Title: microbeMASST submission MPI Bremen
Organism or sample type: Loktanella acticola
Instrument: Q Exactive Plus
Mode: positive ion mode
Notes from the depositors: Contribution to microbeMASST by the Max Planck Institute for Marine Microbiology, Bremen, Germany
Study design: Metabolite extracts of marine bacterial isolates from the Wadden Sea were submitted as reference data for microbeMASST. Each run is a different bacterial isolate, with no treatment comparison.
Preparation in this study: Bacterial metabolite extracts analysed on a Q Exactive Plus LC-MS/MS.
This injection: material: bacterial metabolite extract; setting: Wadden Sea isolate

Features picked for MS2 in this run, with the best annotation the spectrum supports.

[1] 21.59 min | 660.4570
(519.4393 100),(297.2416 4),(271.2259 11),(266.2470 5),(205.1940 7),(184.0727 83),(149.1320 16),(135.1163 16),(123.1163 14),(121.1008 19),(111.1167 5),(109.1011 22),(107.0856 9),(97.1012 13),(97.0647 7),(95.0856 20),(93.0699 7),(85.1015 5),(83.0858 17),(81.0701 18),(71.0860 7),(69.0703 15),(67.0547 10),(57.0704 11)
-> Ion formula C35H67NO8P+; adduct and structure open. Likely class: Glycerophospholipids.
Fragment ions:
- m/z 519.4393 C33H59O4+ (loss of C2H8NO4P)
- m/z 297.2416 C18H33O3+
- m/z 271.2259 C16H31O3+
- m/z 266.2470 C17H32NO+
- m/z 205.1940 C15H25+
- m/z 184.0727 C5H15NO4P+
- m/z 149.1320 C11H17+
- m/z 135.1163 C10H15+
- m/z 123.1163 C9H15+
- m/z 121.1008 C9H13+
- m/z 111.1167 C8H15+
- m/z 109.1011 C8H13+
- m/z 107.0856 C8H11+
- m/z 97.1012 C7H13+
- m/z 97.0647 C6H9O+
- m/z 95.0856 C7H11+
- m/z 93.0699 C7H9+
- m/z 85.1015 C6H13+
- m/z 83.0858 C6H11+
- m/z 81.0701 C6H9+
- m/z 71.0860 C5H11+
- m/z 69.0703 C5H9+
- m/z 67.0547 C5H7+
- m/z 57.0704 C4H9+

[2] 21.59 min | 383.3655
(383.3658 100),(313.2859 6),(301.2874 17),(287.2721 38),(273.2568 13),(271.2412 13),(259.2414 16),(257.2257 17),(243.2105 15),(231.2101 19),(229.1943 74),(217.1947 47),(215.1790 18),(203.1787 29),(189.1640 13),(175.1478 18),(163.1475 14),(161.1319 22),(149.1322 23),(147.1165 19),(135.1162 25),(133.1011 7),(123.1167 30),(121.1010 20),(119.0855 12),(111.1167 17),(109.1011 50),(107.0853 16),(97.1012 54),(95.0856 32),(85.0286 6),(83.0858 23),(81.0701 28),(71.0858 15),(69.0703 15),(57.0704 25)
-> Ion formula C28H47+; adduct and structure open.
Fragment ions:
- m/z 383.3658 C28H47+ precursor
- m/z 301.2874 C22H37+ (loss of C6H10)
- m/z 287.2721 C21H35+ (loss of C7H12)
- m/z 273.2568 C20H33+ (loss of C8H14)
- m/z 271.2412 C20H31+ (loss of C8H16)
- m/z 259.2414 C19H31+ (loss of C9H16)
- m/z 257.2257 C19H29+ (loss of C9H18)
- m/z 243.2105 C18H27+ (loss of C10H20)
- m/z 231.2101 C17H27+ (loss of C11H20)
- m/z 229.1943 C17H25+ (loss of C11H22)
- m/z 217.1947 C16H25+ (loss of C12H22)
- m/z 215.1790 C16H23+ (loss of C12H24)
- m/z 203.1787 C15H23+ (loss of C13H24)
- m/z 189.1640 C14H21+ (loss of C14H26)
- m/z 175.1478 C13H19+
- m/z 163.1475 C12H19+
- m/z 161.1319 C12H17+
- m/z 149.1322 C11H17+
- m/z 147.1165 C11H15+
- m/z 135.1162 C10H15+
- m/z 133.1011 C10H13+
- m/z 123.1167 C9H15+
- m/z 121.1010 C9H13+
- m/z 119.0855 C9H11+
- m/z 111.1167 C8H15+
- m/z 109.1011 C8H13+
- m/z 107.0853 C8H11+
- m/z 97.1012 C7H13+
- m/z 95.0856 C7H11+
- m/z 83.0858 C6H11+
- m/z 81.0701 C6H9+
- m/z 71.0858 C5H11+
- m/z 69.0703 C5H9+
- m/z 57.0704 C4H9+

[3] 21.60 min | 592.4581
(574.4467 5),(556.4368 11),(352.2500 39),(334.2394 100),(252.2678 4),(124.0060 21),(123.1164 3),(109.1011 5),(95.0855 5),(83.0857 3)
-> Ion C32H66NO6S+, likely [M+H]+ of C32H65NO6S; structure open. Likely class: Fatty Acyls.
Fragment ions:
- m/z 556.4368 C32H62NO4S+ (loss of 2 H2O)
- m/z 352.2500 C17H38NO4S+
- m/z 334.2394 C17H36NO3S+
- m/z 124.0060 C2H6NO3S+
- m/z 109.1011 C8H13+
- m/z 95.0855 C7H11+
Candidates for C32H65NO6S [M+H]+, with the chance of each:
- CC(C)CCCCCCCCCCCC(O)C(CS(=O)(=O)O)NC(=O)C(O)CCCCCCCCCCC(C)C, p=23%
- CCCCCCCCCCCCCCC(O)C(CS(=O)(=O)O)NC(=O)C(O)CCCCCCCCCCCCC, p=3%
- something else, p=74%

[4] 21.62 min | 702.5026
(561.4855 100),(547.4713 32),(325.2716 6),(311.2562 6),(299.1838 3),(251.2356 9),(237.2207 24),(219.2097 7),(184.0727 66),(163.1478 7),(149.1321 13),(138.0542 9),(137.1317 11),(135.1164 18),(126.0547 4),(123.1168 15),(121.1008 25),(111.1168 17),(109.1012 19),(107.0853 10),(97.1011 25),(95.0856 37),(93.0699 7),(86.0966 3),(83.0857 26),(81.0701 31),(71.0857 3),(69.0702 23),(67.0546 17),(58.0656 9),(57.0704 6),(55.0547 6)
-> Ion formula C38H73NO8P+; adduct and structure open. Likely class: Glycerophospholipids.
Fragment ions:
- m/z 561.4855 C36H65O4+ (loss of C2H8NO4P)
- m/z 547.4713 C35H63O4+ (loss of C3H10NO4P)
- m/z 251.2356 C17H31O+
- m/z 237.2207 C16H29O+
- m/z 219.2097 C16H27+
- m/z 184.0727 C5H15NO4P+
- m/z 163.1478 C12H19+
- m/z 149.1321 C11H17+
- m/z 138.0542 C7H8NO2+
- m/z 137.1317 C10H17+
- m/z 135.1164 C10H15+
- m/z 123.1168 C9H15+
- m/z 121.1008 C9H13+
- m/z 111.1168 C8H15+
- m/z 109.1012 C8H13+
- m/z 107.0853 C8H11+
- m/z 97.1011 C7H13+
- m/z 95.0856 C7H11+
- m/z 93.0699 C7H9+
- m/z 83.0857 C6H11+
- m/z 81.0701 C6H9+
- m/z 69.0702 C5H9+
- m/z 67.0546 C5H7+
- m/z 58.0656 C3H8N+
- m/z 57.0704 C4H9+
- m/z 55.0547 C4H7+

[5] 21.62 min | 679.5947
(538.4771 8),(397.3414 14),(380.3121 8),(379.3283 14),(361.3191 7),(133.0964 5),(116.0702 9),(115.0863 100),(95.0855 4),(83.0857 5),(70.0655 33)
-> Ion C41H79N2O5+, likely [M+H]+ of C41H78N2O5; structure open. Likely class: Carboxylic acids and derivatives.
Fragment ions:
- m/z 397.3414 C23H45N2O3+
- m/z 133.0964 C5H13N2O2+
- m/z 116.0702 C5H10NO2+
- m/z 115.0863 C5H11N2O+
- m/z 95.0855 C7H11+
- m/z 83.0857 C6H11+
- m/z 70.0655 C4H8N+
Candidates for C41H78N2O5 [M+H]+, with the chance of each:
- CCCCCCCCC=CCCCCCCCC(=O)OC(CCCCCCCCCCCCCCC)CC(=O)NC(CCCN)C(=O)O (in silico), p=13%
- CCCCCCCCC=CCCCCCCCC(=O)OC(CCCCCCCCC)CCCCCCCC(=O)NC(CCCN)C(=O)O, p=6%
- CCCCCCCCC=CCCCCCCCC(=O)OC(CCCCCC)CCCCCCCCCCC(=O)NC(CCCN)C(=O)O (in silico), p=3%
- something else, p=78%

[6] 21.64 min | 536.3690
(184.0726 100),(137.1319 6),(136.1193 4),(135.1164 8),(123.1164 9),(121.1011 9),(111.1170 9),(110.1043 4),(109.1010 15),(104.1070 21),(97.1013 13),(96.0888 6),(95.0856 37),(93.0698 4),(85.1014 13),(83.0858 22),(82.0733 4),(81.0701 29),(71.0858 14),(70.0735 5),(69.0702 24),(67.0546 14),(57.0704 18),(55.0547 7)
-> Level 3: LPC 19:1 | C27H54NO7P | [M+H]+.
Fragment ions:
- m/z 184.0726 C5H15NO4P+
- m/z 137.1319 C10H17+
- m/z 135.1164 C10H15+
- m/z 123.1164 C9H15+
- m/z 121.1011 C9H13+
- m/z 111.1170 C8H15+
- m/z 109.1010 C8H13+
- m/z 104.1070 C5H14NO+
- m/z 97.1013 C7H13+
- m/z 95.0856 C7H11+
- m/z 93.0698 C7H9+
- m/z 85.1014 C6H13+
- m/z 83.0858 C6H11+
- m/z 81.0701 C6H9+
- m/z 71.0858 C5H11+
- m/z 69.0702 C5H9+
- m/z 67.0546 C5H7+
- m/z 57.0704 C4H9+
- m/z 55.0547 C4H7+

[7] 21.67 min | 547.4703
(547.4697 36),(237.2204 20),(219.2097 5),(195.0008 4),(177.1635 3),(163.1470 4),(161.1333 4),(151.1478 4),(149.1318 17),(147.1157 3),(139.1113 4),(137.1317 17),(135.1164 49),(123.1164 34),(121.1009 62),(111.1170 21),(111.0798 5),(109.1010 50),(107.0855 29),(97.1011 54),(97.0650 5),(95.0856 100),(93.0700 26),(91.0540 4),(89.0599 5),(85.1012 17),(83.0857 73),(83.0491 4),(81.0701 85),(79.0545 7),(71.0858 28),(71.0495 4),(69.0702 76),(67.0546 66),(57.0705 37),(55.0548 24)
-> Ion formula C35H63O4+; adduct and structure open. Likely class: Glycerolipids.
Fragment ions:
- m/z 547.4697 C35H63O4+ precursor
- m/z 237.2204 C16H29O+
- m/z 219.2097 C16H27+
- m/z 149.1318 C11H17+
- m/z 139.1113 C9H15O+
- m/z 137.1317 C10H17+
- m/z 135.1164 C10H15+
- m/z 123.1164 C9H15+
- m/z 121.1009 C9H13+
- m/z 111.1170 C8H15+
- m/z 111.0798 C7H11O+
- m/z 109.1010 C8H13+
- m/z 107.0855 C8H11+
- m/z 97.1011 C7H13+
- m/z 97.0650 C6H9O+
- m/z 95.0856 C7H11+
- m/z 93.0700 C7H9+
- m/z 85.1012 C6H13+
- m/z 83.0857 C6H11+
- m/z 81.0701 C6H9+
- m/z 79.0545 C6H7+
- m/z 71.0858 C5H11+
- m/z 69.0702 C5H9+
- m/z 67.0546 C5H7+
- m/z 57.0705 C4H9+
- m/z 55.0548 C4H7+

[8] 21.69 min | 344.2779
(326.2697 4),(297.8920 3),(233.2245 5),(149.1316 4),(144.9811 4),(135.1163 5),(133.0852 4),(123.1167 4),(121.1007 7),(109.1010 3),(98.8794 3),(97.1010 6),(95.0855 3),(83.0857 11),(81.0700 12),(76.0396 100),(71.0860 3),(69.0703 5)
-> Ion formula C19H38NO4+; adduct and structure open. Likely class: Carboxylic acids and derivatives.
Fragment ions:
- m/z 135.1163 C10H15+
- m/z 121.1007 C9H13+
- m/z 97.1010 C7H13+
- m/z 83.0857 C6H11+
- m/z 81.0700 C6H9+
- m/z 76.0396 C2H6NO2+
- m/z 69.0703 C5H9+
